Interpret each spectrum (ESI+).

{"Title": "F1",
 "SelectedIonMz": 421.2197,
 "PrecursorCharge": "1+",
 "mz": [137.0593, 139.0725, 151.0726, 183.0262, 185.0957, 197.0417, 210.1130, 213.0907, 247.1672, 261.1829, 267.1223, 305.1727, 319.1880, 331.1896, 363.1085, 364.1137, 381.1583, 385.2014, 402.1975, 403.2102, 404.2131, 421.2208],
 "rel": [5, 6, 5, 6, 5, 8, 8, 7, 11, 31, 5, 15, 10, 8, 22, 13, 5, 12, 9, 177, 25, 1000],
 "label": ["", "", "", "", "", "C7H10NaO5+", "", "C14H13O2+", "C14H24NaO2+ (loss of C7H10O5)", "C15H26NaO2+ (loss of C6H8O5)", "", "C16H26NaO4+ (loss of C5H8O3)", "C17H28NaO4+ (loss of C4H6O3)", "C20H27O4+ (loss of CH7NaO3)", "", "", "", "", "", "C21H32NaO6+ (loss of H2O)", "", "C21H34NaO7+ (precursor)"]}
Likely formula C21H34O7 ([M+Na]+, ion C21H34NaO7+). tR 3.7 min.

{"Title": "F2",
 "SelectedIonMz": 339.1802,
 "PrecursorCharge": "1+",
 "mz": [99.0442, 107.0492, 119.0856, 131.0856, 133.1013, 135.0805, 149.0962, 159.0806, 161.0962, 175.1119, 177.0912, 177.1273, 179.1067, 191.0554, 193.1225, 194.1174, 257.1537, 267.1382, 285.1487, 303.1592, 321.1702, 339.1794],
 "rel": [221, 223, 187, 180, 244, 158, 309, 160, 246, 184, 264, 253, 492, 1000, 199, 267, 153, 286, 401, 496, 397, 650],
 "label": ["C5H7O2+", "C7H7O+", "C9H11+", "C10H11+", "C10H13+", "C9H11O+", "C10H13O+ (loss of C8H14O5)", "C11H11O+ (loss of C7H16O5)", "C11H13O+ (loss of C7H14O5)", "C12H15O+ (loss of C6H12O5)", "C11H13O2+ (loss of C7H14O4)", "C12H17O+ (loss of C6H10O5)", "C11H15O2+ (loss of C7H12O4)", "C7H11O6+ (loss of C11H16)", "C12H17O2+ (loss of C6H10O4)", "", "C17H21O2+ (loss of CH6O4)", "C18H19O2+ (loss of H8O4)", "C18H21O3+ (loss of 3 H2O)", "C18H23O4+ (loss of 2 H2O)", "C18H25O5+ (loss of H2O)", "C18H27O6+ (precursor)"]}
Composition C18H27O6+; not identified further. tR 3.8 min.

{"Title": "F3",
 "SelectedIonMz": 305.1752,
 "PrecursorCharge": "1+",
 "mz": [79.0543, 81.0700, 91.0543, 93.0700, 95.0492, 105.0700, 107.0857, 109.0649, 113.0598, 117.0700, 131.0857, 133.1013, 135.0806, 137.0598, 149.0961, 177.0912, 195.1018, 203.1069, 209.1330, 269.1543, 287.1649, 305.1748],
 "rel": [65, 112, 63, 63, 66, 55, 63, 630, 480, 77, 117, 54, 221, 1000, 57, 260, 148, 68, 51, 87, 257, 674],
 "label": ["C6H7+", "C6H9+", "C7H7+", "C7H9+", "C6H7O+", "C8H9+", "C8H11+ (loss of C10H14O4)", "C7H9O+ (loss of C11H16O3)", "C6H9O2+ (loss of C12H16O2)", "C9H9+ (loss of C9H16O4)", "C10H11+ (loss of C8H14O4)", "C10H13+ (loss of C8H12O4)", "C9H11O+ (loss of C9H14O3)", "C8H9O2+ (loss of C10H16O2)", "C10H13O+ (loss of C8H12O3)", "C11H13O2+ (loss of C7H12O2)", "C11H15O3+ (loss of C7H10O)", "C13H15O2+ (loss of C5H10O2)", "C16H17+ (loss of C2H8O4)", "C18H21O2+ (loss of 2 H2O)", "C18H23O3+ (loss of H2O)", "C18H25O4+ (precursor)"]}
Tentative composition C18H25O4+. tR 4.0 min.

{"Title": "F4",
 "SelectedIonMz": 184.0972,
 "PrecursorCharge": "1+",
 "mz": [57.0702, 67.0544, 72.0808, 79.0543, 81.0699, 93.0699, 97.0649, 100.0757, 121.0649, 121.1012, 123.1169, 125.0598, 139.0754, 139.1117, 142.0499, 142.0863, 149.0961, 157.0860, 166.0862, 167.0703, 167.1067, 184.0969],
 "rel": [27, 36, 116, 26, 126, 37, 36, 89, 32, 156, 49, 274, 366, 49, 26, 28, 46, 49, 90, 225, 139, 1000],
 "label": ["C4H9+ (loss of C5H5NO3)", "C5H7+ (loss of C4H7NO3)", "C4H10N+ (loss of C5H4O3)", "C6H7+ (loss of C3H7NO3)", "C6H9+ (loss of C3H5NO3)", "C7H9+ (loss of C2H5NO3)", "C6H9O+ (loss of C3H5NO2)", "C5H10NO+ (loss of C4H4O2)", "C8H9O+ (loss of CH5NO2)", "", "", "C7H9O2+ (loss of C2H5NO)", "C8H11O2+ (loss of CH3NO)", "", "C6H8NO3+ (loss of C3H6)", "C7H12NO2+ (loss of C2H2O)", "", "C8H13O3+ (loss of HCN)", "C9H12NO2+ (loss of H2O)", "C9H11O3+ (loss of NH3)", "", "C9H14NO3+ (precursor)"]}
Composition C9H14NO3+; not identified further. tR 3.8 min.

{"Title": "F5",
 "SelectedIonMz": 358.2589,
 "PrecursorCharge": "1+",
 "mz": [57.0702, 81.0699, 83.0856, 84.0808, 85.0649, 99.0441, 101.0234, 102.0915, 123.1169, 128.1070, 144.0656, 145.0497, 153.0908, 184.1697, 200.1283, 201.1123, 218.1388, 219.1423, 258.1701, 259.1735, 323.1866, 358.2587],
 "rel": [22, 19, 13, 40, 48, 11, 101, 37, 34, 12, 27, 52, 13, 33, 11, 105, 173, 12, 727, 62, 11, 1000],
 "label": ["", "", "", "C5H10N+", "C5H9O+", "", "C4H5O3+", "C5H12NO+", "C9H15+", "", "", "C6H9O4+", "", "C11H22NO+ (loss of C8H14O4)", "", "C10H17O4+ (loss of C9H19NO)", "C10H20NO4+ (loss of C9H16O)", "", "C13H24NO4+ (loss of C6H12O)", "", "", "C19H36NO5+ (precursor)"]}
Likely formula C19H35NO5 ([M+H]+, ion C19H36NO5+). tR 3.7 min.
Possible structures for C19H35NO5 [M+H]+ (probability): CCCCOC(=O)CCC(=O)OCCN1C(C)(C)CC(O)CC1(C)C (in silico) 0.20 | CC(C)COC(=O)CCC(=O)OCCN1C(C)(C)CC(O)CC1(C)C (in silico) 0.03 | not listed 0.77

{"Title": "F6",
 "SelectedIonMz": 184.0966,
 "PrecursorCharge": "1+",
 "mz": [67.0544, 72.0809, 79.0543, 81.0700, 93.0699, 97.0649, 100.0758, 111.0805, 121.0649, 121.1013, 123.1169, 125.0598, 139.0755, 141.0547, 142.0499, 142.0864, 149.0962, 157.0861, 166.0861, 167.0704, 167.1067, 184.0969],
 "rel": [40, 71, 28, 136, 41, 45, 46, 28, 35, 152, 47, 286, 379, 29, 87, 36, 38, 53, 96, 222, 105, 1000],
 "label": ["C5H7+ (loss of C4H7NO3)", "C4H10N+ (loss of C5H4O3)", "C6H7+ (loss of C3H7NO3)", "C6H9+ (loss of C3H5NO3)", "C7H9+ (loss of C2H5NO3)", "C6H9O+ (loss of C3H5NO2)", "C5H10NO+ (loss of C4H4O2)", "C7H11O+ (loss of C2H3NO2)", "C8H9O+ (loss of CH5NO2)", "", "", "C7H9O2+ (loss of C2H5NO)", "C8H11O2+ (loss of CH3NO)", "C7H9O3+ (loss of C2H5N)", "C6H8NO3+ (loss of C3H6)", "C7H12NO2+ (loss of C2H2O)", "", "C8H13O3+ (loss of HCN)", "C9H12NO2+ (loss of H2O)", "C9H11O3+ (loss of NH3)", "", "C9H14NO3+ (precursor)"]}
Likely formula C9H13NO3 ([M+H]+, ion C9H14NO3+). tR 4.0 min.
Possible structures for C9H13NO3 [M+H]+ (probability): 3-Aipta, CC(=O)C1=C(O)C(C(C)C)NC1=O 0.20 | not listed 0.80

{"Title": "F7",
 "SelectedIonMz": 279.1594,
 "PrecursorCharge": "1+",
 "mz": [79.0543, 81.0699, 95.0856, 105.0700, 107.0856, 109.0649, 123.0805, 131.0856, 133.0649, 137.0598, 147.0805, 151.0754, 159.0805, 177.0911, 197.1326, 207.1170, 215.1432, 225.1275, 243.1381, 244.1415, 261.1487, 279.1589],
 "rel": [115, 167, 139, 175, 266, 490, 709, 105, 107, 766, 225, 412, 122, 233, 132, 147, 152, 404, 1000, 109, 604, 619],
 "label": ["C6H7+", "C6H9+ (loss of C10H14O4)", "C7H11+ (loss of C9H12O4)", "C8H9+ (loss of C8H14O4)", "C8H11+ (loss of C8H12O4)", "C7H9O+ (loss of C9H14O3)", "C8H11O+ (loss of C8H12O3)", "C10H11+ (loss of C6H12O4)", "C9H9O+ (loss of C7H14O3)", "C8H9O2+ (loss of C8H14O2)", "C10H11O+ (loss of C6H12O3)", "C9H11O2+ (loss of C7H12O2)", "C11H11O+ (loss of C5H12O3)", "C11H13O2+ (loss of C5H10O2)", "C15H17+ (loss of CH6O4)", "C16H15+ (loss of H8O4)", "C15H19O+ (loss of CH2O2 + H2O)", "C16H17O+ (loss of 3 H2O)", "C16H19O2+ (loss of 2 H2O)", "", "C16H21O3+ (loss of H2O)", "C16H23O4+ (precursor)"]}
Composition C16H23O4+; not identified further. tR 3.7 min.

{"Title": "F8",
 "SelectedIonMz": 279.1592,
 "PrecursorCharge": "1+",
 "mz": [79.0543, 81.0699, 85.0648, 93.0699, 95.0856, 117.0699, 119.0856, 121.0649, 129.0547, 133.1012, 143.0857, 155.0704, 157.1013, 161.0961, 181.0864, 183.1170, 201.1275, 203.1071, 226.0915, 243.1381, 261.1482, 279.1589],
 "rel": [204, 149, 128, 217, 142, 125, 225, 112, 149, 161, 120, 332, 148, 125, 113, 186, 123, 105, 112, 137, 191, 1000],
 "label": ["C6H7+", "C6H9+ (loss of C10H14O4)", "C5H9O+ (loss of C11H14O3)", "C7H9+ (loss of C9H14O4)", "C7H11+ (loss of C9H12O4)", "C9H9+ (loss of C7H14O4)", "C9H11+ (loss of C7H12O4)", "C8H9O+ (loss of C8H14O3)", "C6H9O3+ (loss of C10H14O)", "C10H13+ (loss of C6H10O4)", "C11H11+ (loss of C5H12O4)", "C8H11O3+ (loss of C8H12O)", "C12H13+ (loss of C4H10O4)", "C11H13O+ (loss of C5H10O3)", "C10H13O3+ (loss of C6H10O)", "C14H15+ (loss of C2H8O4)", "C14H17O+ (loss of C2H6O3)", "C13H15O2+ (loss of C3H8O2)", "", "C16H19O2+ (loss of 2 H2O)", "C16H21O3+ (loss of H2O)", "C16H23O4+ (precursor)"]}
Likely formula C16H22O4 ([M+H]+, ion C16H23O4+). tR 4.0 min.

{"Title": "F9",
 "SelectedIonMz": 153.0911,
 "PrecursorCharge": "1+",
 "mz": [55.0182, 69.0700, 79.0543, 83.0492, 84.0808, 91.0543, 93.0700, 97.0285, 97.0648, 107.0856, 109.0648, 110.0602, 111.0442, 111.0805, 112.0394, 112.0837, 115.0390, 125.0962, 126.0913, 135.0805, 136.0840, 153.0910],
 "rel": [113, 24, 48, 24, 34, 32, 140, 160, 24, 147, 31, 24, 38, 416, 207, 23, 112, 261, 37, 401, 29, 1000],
 "label": ["C3H3O+ (loss of C6H10O)", "C5H9+ (loss of C4H4O2)", "C6H7+ (loss of C3H6O2)", "C5H7O+ (loss of C4H6O)", "", "C7H7+ (loss of C2H6O2)", "C7H9+ (loss of C2H4O2)", "C5H5O2+ (loss of C4H8)", "C6H9O+ (loss of C3H4O)", "C8H11+ (loss of CH2O2)", "C7H9O+ (loss of C2H4O)", "", "C6H7O2+ (loss of C3H6)", "C7H11O+ (loss of C2H2O)", "", "", "", "C8H13O+ (loss of CO)", "", "C9H11O+ (loss of H2O)", "", "C9H13O2+ (precursor)"]}
Composition C9H13O2+; not identified further. tR 3.9 min.

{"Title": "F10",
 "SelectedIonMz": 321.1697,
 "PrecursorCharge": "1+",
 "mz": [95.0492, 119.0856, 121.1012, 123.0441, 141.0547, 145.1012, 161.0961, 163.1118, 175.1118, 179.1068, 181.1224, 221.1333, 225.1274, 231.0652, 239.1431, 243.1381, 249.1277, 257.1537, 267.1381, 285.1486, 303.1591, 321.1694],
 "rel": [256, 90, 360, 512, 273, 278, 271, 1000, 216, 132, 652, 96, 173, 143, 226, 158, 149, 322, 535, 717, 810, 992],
 "label": ["C6H7O+", "C9H11+", "", "C7H7O2+ (loss of C11H18O3)", "C7H9O3+ (loss of C11H16O2)", "C11H13+ (loss of C7H12O5)", "C11H13O+ (loss of C7H12O4)", "C11H15O+ (loss of C7H10O4)", "C12H15O+ (loss of C6H10O4)", "C11H15O2+ (loss of C7H10O3)", "C11H17O2+ (loss of C7H8O3)", "C17H17+ (loss of CH8O5)", "C16H17O+ (loss of C2H8O4)", "", "C17H19O+ (loss of CH6O4)", "C16H19O2+ (loss of C2H6O3)", "C18H17O+ (loss of H8O4)", "C17H21O2+ (loss of CH2O2 + H2O)", "C18H19O2+ (loss of 3 H2O)", "C18H21O3+ (loss of 2 H2O)", "C18H23O4+ (loss of H2O)", "C18H25O5+ (precursor)"]}
Composition C18H25O5+; not identified further. tR 3.8 min.

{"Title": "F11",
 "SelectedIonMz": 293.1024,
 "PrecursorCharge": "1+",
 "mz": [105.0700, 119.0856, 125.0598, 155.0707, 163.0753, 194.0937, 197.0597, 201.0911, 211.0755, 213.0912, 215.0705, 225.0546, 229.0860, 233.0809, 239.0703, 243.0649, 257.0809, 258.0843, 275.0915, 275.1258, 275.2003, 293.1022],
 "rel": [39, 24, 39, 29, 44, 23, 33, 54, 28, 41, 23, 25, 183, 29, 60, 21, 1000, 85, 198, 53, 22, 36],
 "label": ["", "", "", "", "", "", "C13H9O2+ (loss of C2H8O4)", "C13H13O2+ (loss of C2H4O4)", "C14H11O2+ (loss of CH6O4)", "C14H13O2+ (loss of CH4O4)", "C13H11O3+ (loss of C2H6O3)", "C14H9O3+ (loss of CH8O3)", "C14H13O3+ (loss of CH2O2 + H2O)", "", "C15H11O3+ (loss of 3 H2O)", "", "C15H13O4+ (loss of 2 H2O)", "", "C15H15O5+ (loss of H2O)", "", "", "C15H17O6+ (precursor)"]}
C15H16O6, [M+H]+: Altenuene or an isomer (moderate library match). O1C(=O)c2c(O)cc(OC)cc2C2=CC(O)C(O)CC12C. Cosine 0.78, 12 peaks. tR 3.8 min.

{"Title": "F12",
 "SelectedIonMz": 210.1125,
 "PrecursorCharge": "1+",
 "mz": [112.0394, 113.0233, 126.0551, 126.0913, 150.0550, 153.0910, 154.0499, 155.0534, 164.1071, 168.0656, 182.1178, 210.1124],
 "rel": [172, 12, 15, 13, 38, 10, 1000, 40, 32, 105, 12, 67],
 "label": ["C5H6NO2+ (loss of C6H10O)", "", "", "", "", "", "C7H8NO3+ (loss of C4H8)", "", "", "C8H10NO3+ (loss of C3H6)", "", "C11H16NO3+ (precursor)"]}
Composition C11H16NO3+; not identified further. tR 3.9 min.

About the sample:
Source: Alternaria
Acquired on: Q Exactive
Study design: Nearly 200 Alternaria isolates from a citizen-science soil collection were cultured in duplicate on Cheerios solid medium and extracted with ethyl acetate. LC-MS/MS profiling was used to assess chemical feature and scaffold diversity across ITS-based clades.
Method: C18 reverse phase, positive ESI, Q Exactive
Material: fungal culture extract
Time: 3 weeks
Extract: ethyl acetate
Study: Chemical and Genetic Fungal Diversity
